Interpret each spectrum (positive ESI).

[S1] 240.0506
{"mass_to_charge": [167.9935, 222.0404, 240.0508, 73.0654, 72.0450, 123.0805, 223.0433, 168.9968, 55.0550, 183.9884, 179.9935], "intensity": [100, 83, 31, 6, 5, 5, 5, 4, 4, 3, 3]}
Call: Ion C11H14NOS2+, likely [M+H]+ of C11H13NOS2; structure open. Likely class: Benzothiazoles. (p = 0.99). Elutes at 1051 s.
Annotated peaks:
- 72.0450 = C3H6NO+
- 73.0654 = C4H9O+
- 123.0805 = C8H11O+
- 167.9935 = C7H6NS2+
- 222.0404 = C11H12NS2+
- 240.0508 = C11H14NOS2+ precursor
Ranked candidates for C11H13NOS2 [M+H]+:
- 3-(1,3-benzothiazol-2-ylsulfanyl)butan-2-ol, CC(O)C(C)Sc1nc2ccccc2s1: 23%
- 1-(1,3-benzothiazol-2-ylsulfanyl)butan-2-ol, CCC(O)CSc1nc2ccccc2s1: 16%
- 4-(1,3-benzothiazol-2-ylsulfanyl)butan-2-ol, CC(O)CCSc1nc2ccccc2s1: 5%
- other: 56%

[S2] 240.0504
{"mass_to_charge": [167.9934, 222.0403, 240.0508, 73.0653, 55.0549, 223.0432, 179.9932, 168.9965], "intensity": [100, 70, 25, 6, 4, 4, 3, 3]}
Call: Ion C11H14NOS2+, likely [M+H]+ of C11H13NOS2; structure open. (p = 0.99). Elutes at 1075 s.
Annotated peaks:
- 55.0549 = C4H7+
- 73.0653 = C4H9O+
- 167.9934 = C7H6NS2+
- 222.0403 = C11H12NS2+
- 240.0508 = C11H14NOS2+ precursor
Ranked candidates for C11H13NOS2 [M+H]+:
- 3-(1,3-benzothiazol-2-ylsulfanyl)butan-2-ol, CC(O)C(C)Sc1nc2ccccc2s1: 23%
- 1-(1,3-benzothiazol-2-ylsulfanyl)butan-2-ol, CCC(O)CSc1nc2ccccc2s1: 16%
- 4-(1,3-benzothiazol-2-ylsulfanyl)butan-2-ol, CC(O)CCSc1nc2ccccc2s1: 5%
- other: 56%

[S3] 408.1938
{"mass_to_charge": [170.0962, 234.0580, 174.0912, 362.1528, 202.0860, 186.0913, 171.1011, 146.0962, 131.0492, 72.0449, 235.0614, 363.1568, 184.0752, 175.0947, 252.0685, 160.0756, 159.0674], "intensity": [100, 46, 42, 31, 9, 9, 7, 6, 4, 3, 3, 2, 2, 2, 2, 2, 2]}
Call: Ion C20H30N3O4S+, likely [M+H]+ of C20H29N3O4S; structure open. (p = 0.94). Elutes at 1097 s.
Annotated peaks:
- 146.0962 = C10H12N+
- 170.0962 = C12H12N+
- 174.0912 = C11H12NO+
- 186.0913 = C12H12NO+
- 202.0860 = C12H12NO2+
- 234.0580 = C12H12NO2S+
- 362.1528 = C18H24N3O3S+
Ranked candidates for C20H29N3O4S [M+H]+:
- CCOC(=O)NCCCCCNS(=O)(=O)c1cccc2c(N(C)C)cccc12 (in silico): 16%
- other: 84%

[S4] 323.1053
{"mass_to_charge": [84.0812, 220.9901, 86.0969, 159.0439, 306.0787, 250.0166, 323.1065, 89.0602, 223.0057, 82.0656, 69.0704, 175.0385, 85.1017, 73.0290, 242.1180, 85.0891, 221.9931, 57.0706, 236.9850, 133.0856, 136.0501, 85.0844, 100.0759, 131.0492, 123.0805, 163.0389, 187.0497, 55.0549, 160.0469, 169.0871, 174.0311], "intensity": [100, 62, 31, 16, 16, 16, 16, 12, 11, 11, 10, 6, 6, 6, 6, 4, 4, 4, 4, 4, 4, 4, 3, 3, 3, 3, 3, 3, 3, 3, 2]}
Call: Ion formula probably C15H19N2O4S+. (p = 0.71). Elutes at 1157 s.
Annotated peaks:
- 69.0704 = C5H9+
- 73.0290 = C3H5O2+
- 82.0656 = C5H8N+
- 84.0812 = C5H10N+
- 85.1017 = C6H13+
- 86.0969 = C5H12N+
- 159.0439 = C10H7O2+
- 175.0385 = C10H7O3+
- 223.0057 = C10H7O4S+
- 242.1180 = C15H16NO2+
- 250.0166 = C11H8NO4S+
- 323.1065 = C15H19N2O4S+ precursor

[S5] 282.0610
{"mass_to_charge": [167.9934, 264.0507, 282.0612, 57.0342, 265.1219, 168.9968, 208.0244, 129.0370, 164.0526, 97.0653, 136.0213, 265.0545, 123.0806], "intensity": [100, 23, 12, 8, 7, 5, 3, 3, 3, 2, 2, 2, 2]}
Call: Ion C13H16NO2S2+, likely [M+H]+ of C13H15NO2S2; structure open. Likely class: Benzothiazoles. (p = 0.94). Elutes at 1196 s.
Annotated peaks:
- 57.0342 = C3H5O+
- 167.9934 = C7H6NS2+
- 264.0507 = C13H14NOS2+
- 282.0612 = C13H16NO2S2+ precursor

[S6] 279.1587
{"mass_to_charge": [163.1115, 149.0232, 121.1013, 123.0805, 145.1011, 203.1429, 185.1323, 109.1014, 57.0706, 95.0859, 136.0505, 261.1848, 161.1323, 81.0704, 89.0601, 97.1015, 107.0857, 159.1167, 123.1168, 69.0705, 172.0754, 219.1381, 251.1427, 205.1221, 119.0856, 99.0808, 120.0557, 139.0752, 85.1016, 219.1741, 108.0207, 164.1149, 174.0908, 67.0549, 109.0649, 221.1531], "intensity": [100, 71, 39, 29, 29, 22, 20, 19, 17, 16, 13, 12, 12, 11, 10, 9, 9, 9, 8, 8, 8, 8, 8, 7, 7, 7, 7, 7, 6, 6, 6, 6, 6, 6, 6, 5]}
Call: Ion C16H23O4+, likely [M+H]+ of C16H22O4; structure open. (p = 0.98). Elutes at 1217 s.
Annotated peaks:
- 57.0706 = C4H9+
- 67.0549 = C5H7+
- 69.0705 = C5H9+
- 81.0704 = C6H9+
- 85.1016 = C6H13+
- 95.0859 = C7H11+
- 97.1015 = C7H13+
- 99.0808 = C6H11O+
- 107.0857 = C8H11+
- 109.0649 = C7H9O+
- 109.1014 = C8H13+
- 119.0856 = C9H11+
- 121.1013 = C9H13+
- 123.0805 = C8H11O+
- 123.1168 = C9H15+
- 139.0752 = C8H11O2+
- 145.1011 = C11H13+
- 149.0232 = C8H5O3+
- 159.1167 = C12H15+
- 161.1323 = C12H17+
- 163.1115 = C11H15O+
- 185.1323 = C14H17+
- 203.1429 = C14H19O+
- 205.1221 = C13H17O2+
- 219.1381 = C14H19O2+
- 221.1531 = C14H21O2+
Ranked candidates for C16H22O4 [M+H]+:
- CC(=O)OCc1c(C)c(C)c(C)c(C)c1COC(C)=O: 5%
- Dibutyl phthalate, CCCCOC(=O)c1ccccc1C(=O)OCCCC: 4%
- Diisobutyl phthalate, CC(C)COC(=O)c1ccccc1C(=O)OCC(C)C: 3%
- other: 88%

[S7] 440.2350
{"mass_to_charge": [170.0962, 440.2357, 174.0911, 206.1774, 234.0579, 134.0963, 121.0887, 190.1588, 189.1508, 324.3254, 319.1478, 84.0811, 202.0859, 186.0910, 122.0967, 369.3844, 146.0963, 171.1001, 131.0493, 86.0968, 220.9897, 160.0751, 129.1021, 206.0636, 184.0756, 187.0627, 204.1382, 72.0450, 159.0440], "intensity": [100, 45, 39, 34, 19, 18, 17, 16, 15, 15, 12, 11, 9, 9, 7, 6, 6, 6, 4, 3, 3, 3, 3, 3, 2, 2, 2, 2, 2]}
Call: Ion C25H34N3O2S+, likely [M+H]+ of C25H33N3O2S; structure open. Likely class: Naphthalenes. (p = 0.95). Elutes at 1241 s.
Annotated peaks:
- 84.0811 = C5H10N+
- 121.0887 = C8H11N+•
- 122.0967 = C8H12N+
- 134.0963 = C9H12N+
- 146.0963 = C10H12N+
- 170.0962 = C12H12N+
- 174.0911 = C11H12NO+
- 186.0910 = C12H12NO+
- 189.1508 = C13H19N+•
- 190.1588 = C13H20N+
- 202.0859 = C12H12NO2+
- 206.1774 = C13H22N2+•
- 234.0579 = C12H12NO2S+
- 319.1478 = C17H23N2O2S+
- 440.2357 = C25H34N3O2S+ precursor

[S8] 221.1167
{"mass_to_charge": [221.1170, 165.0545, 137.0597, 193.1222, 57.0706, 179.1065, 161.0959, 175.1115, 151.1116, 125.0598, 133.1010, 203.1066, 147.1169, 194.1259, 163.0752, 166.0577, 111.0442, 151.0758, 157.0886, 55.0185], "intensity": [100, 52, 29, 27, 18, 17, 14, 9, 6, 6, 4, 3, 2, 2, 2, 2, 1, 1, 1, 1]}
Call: Composition C13H17O3+; not identified further. (p = 1.00). Elutes at 1502 s.
Annotated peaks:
- 57.0706 = C4H9+
- 125.0598 = C7H9O2+
- 133.1010 = C10H13+
- 137.0597 = C8H9O2+
- 151.1116 = C10H15O+
- 161.0959 = C11H13O+
- 165.0545 = C9H9O3+
- 175.1115 = C12H15O+
- 179.1065 = C11H15O2+
- 193.1222 = C12H17O2+
- 203.1066 = C13H15O2+
- 221.1170 = C13H17O3+ precursor

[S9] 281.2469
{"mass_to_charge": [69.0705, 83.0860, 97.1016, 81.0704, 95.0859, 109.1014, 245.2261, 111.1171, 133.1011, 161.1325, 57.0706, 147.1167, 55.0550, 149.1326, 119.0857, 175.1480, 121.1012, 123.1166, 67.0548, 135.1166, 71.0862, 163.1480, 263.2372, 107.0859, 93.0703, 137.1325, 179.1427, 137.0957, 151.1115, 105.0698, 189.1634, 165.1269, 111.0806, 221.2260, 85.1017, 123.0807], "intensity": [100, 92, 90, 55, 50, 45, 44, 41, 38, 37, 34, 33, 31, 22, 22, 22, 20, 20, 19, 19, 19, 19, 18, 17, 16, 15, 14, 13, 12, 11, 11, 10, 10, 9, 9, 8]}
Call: Composition C18H33O2+; not identified further. Likely class: Fatty Acyls. (p = 1.00). Elutes at 1649 s.
Annotated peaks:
- 55.0550 = C4H7+
- 57.0706 = C4H9+
- 67.0548 = C5H7+
- 69.0705 = C5H9+
- 71.0862 = C5H11+
- 81.0704 = C6H9+
- 83.0860 = C6H11+
- 85.1017 = C6H13+
- 93.0703 = C7H9+
- 95.0859 = C7H11+
- 97.1016 = C7H13+
- 105.0698 = C8H9+
- 107.0859 = C8H11+
- 109.1014 = C8H13+
- 111.0806 = C7H11O+
- 111.1171 = C8H15+
- 119.0857 = C9H11+
- 121.1012 = C9H13+
- 123.0807 = C8H11O+
- 123.1166 = C9H15+
- 133.1011 = C10H13+
- 135.1166 = C10H15+
- 137.0957 = C9H13O+
- 137.1325 = C10H17+
- 147.1167 = C11H15+
- 149.1326 = C11H17+
- 151.1115 = C10H15O+
- 163.1480 = C12H19+
- 165.1269 = C11H17O+
- 179.1427 = C12H19O+
- 221.2260 = C16H29+
- 245.2261 = C18H29+
- 263.2372 = C18H31O+

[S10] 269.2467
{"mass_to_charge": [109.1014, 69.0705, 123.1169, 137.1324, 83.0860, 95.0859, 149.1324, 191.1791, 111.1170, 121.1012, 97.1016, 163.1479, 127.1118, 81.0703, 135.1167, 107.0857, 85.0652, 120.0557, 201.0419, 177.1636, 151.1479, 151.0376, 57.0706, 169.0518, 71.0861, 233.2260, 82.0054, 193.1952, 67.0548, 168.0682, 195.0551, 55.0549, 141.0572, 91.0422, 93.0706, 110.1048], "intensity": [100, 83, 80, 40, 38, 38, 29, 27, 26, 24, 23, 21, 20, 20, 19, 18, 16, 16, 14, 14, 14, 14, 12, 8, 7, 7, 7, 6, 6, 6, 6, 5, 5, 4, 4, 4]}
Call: Ion C17H33O2+, likely [M+H]+ of C17H32O2; structure open. (p = 0.86). Elutes at 1671 s.
Annotated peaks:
- 55.0549 = C4H7+
- 57.0706 = C4H9+
- 67.0548 = C5H7+
- 69.0705 = C5H9+
- 71.0861 = C5H11+
- 81.0703 = C6H9+
- 83.0860 = C6H11+
- 85.0652 = C5H9O+
- 93.0706 = C7H9+
- 95.0859 = C7H11+
- 97.1016 = C7H13+
- 107.0857 = C8H11+
- 109.1014 = C8H13+
- 111.1170 = C8H15+
- 121.1012 = C9H13+
- 123.1169 = C9H15+
- 127.1118 = C8H15O+
- 135.1167 = C10H15+
- 137.1324 = C10H17+
- 151.1479 = C11H19+
- 191.1791 = C14H23+
- 193.1952 = C14H25+
- 233.2260 = C17H29+
Ranked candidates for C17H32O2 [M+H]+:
- CC(O)CC1C(C)(O)CCC2C(C)(C)CCCC21C: 16%
- other: 84%

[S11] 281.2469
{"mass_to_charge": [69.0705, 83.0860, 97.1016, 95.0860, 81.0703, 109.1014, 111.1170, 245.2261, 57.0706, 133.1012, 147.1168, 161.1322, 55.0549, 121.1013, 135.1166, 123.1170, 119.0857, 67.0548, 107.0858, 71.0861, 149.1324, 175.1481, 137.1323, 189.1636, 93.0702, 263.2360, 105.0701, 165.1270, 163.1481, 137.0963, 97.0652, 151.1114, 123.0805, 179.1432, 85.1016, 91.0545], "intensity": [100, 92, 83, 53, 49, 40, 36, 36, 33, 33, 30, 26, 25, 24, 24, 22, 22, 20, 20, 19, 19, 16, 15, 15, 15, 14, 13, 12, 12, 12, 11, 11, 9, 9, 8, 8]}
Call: Composition C18H33O2+; not identified further. (p = 1.00). Elutes at 1671 s.
Annotated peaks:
- 55.0549 = C4H7+
- 57.0706 = C4H9+
- 67.0548 = C5H7+
- 69.0705 = C5H9+
- 71.0861 = C5H11+
- 81.0703 = C6H9+
- 83.0860 = C6H11+
- 85.1016 = C6H13+
- 91.0545 = C7H7+
- 93.0702 = C7H9+
- 95.0860 = C7H11+
- 97.0652 = C6H9O+
- 97.1016 = C7H13+
- 105.0701 = C8H9+
- 107.0858 = C8H11+
- 109.1014 = C8H13+
- 111.1170 = C8H15+
- 119.0857 = C9H11+
- 121.1013 = C9H13+
- 123.0805 = C8H11O+
- 123.1170 = C9H15+
- 133.1012 = C10H13+
- 135.1166 = C10H15+
- 137.0963 = C9H13O+
- 137.1323 = C10H17+
- 147.1168 = C11H15+
- 149.1324 = C11H17+
- 151.1114 = C10H15O+
- 163.1481 = C12H19+
- 165.1270 = C11H17O+
- 179.1432 = C12H19O+
- 245.2261 = C18H29+

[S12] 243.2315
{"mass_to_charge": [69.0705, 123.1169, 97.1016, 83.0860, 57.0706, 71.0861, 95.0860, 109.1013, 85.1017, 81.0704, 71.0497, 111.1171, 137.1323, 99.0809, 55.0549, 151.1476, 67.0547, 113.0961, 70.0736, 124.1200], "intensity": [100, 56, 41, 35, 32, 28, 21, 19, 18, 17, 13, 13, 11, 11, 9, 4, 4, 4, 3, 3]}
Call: Ion C15H31O2+, likely [M+H]+ of C15H30O2; structure open. (p = 0.74). Elutes at 1688 s.
Annotated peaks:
- 55.0549 = C4H7+
- 57.0706 = C4H9+
- 69.0705 = C5H9+
- 71.0497 = C4H7O+
- 71.0861 = C5H11+
- 81.0704 = C6H9+
- 83.0860 = C6H11+
- 85.1017 = C6H13+
- 95.0860 = C7H11+
- 97.1016 = C7H13+
- 99.0809 = C6H11O+
- 109.1013 = C8H13+
- 111.1171 = C8H15+
- 123.1169 = C9H15+

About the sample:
Source given for the study: environmental samples
Study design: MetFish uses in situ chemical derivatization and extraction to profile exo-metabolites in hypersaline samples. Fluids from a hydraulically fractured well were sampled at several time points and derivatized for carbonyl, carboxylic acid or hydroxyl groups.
Method: carboxylic derivatization
Data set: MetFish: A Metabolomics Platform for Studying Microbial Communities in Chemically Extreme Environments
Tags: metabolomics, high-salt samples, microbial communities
